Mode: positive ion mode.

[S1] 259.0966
189.056 11 C11H9O3+ (C4H6O lost)
201.055 12 C12H9O3+ (C3H6O lost)
203.031 5
205.050 14 C11H9O4+ (C4H6 lost)
206.125 5
213.056 5 C13H9O3+ (C2H6O lost)
217.087 5 C13H13O3+ (C2H2O lost)
218.053 6
227.070 7 C14H11O3+ (CH4O lost)
229.049 27 C13H9O4+ (C2H6 lost)
241.086 8 C15H13O3+ (H2O lost)
243.075 6
244.076 7
259.095 100 C15H15O4+ precursor
ID: The ion is C15H15O4+. Likely class: Coumarins and derivatives. Elutes at 534 s.
Possible structures for C15H14O4 [M+H]+ (probability): 5-Methoxyseselin, COc1cc2c(c3oc(=O)ccc13)C=CC(C)(C)O2 24%; 4-methoxy-8,8-dimethylpyrano[2,3-f]chromen-2-one, COc1cc(=O)oc2c3c(ccc12)OC(C)(C)C=C3 11%; 7-methoxy-2,2-dimethylpyrano[3,2-g]chromen-8-one, COc1cc2cc3c(cc2oc1=O)OC(C)(C)C=C3 7%; Alloxanthoxyletin, COc1cc2oc(=O)ccc2c2c1C=CC(C)(C)O2 6%; Xanthoxyletin, COc1c2c(cc3oc(=O)ccc13)OC(C)(C)C=C2 6%; none of these 46%

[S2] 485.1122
192.004 3 C8H2F3NNa+
209.035 4
225.063 5
299.086 9
300.068 8
301.060 7
331.111 5
354.909 5
361.277 4
373.048 4
375.160 4
431.229 4
467.328 4
485.110 100 C23H21F3N2NaO3S+ precursor
ID: The ion is C23H21F3N2NaO3S+. This ion alone may not settle the call. Elutes at 548 s.

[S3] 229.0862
105.935 3
117.070 2 C9H9+ (C5H4O3 lost)
131.051 3 C9H7O+ (C5H6O2 lost)
147.041 4
172.060 2
175.040 21 C10H7O3+ (C4H6 lost)
187.040 6 C11H7O3+ (C3H6 lost)
187.071 4
201.054 5 C12H9O3+ (C2H4 lost)
204.968 3
211.074 3 C14H11O2+ (H2O lost)
213.058 6
214.056 5
229.086 100 C14H13O3+ precursor
ID: The ion is C14H13O3+. Elutes at 552 s.

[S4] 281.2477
97.101 51 C7H13+ (C11H20O2 lost)
109.099 21
111.116 43 C8H15+ (C10H18O2 lost)
121.102 21 C9H13+ (C9H20O2 lost)
125.133 24 C9H17+ (C9H16O2 lost)
165.129 27 C11H17O+ (C7H16O lost)
175.152 29
193.157 24
199.173 22
245.225 100 C18H29+ (2 H2O lost)
247.240 26
263.238 78 C18H31O+ (H2O lost)
265.255 22
281.247 32 C18H33O2+ precursor
ID: The ion is C18H33O2+. Elutes at 574 s.

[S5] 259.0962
177.054 4 C10H9O3+ (C5H6O lost)
189.054 12 C11H9O3+ (C4H6O lost)
201.056 5 C12H9O3+ (C3H6O lost)
203.071 7 C12H11O3+ (C3H4O lost)
205.050 7 C11H9O4+ (C4H6 lost)
217.055 11
227.071 4 C14H11O3+ (CH4O lost)
228.944 3
229.050 19 C13H9O4+ (C2H6 lost)
230.054 5
243.065 4 C14H11O4+ (CH4 lost)
244.068 4
244.890 4
259.099 100 C15H15O4+ precursor
ID: The ion is C15H15O4+. Elutes at 601 s.

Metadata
Species: Citrus sinensis
MS platform: maXis 4G
Preparation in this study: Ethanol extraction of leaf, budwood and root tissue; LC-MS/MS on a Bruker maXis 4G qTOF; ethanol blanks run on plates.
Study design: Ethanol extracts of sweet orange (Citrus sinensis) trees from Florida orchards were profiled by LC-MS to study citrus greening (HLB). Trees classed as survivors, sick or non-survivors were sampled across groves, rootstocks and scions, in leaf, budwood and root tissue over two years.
Extract: ethanol
Strain: Valencia scion
Setting: orchard grove
Genotype: rootstock Swingle
Disease rating: 2.5
Material: Budwood
Project: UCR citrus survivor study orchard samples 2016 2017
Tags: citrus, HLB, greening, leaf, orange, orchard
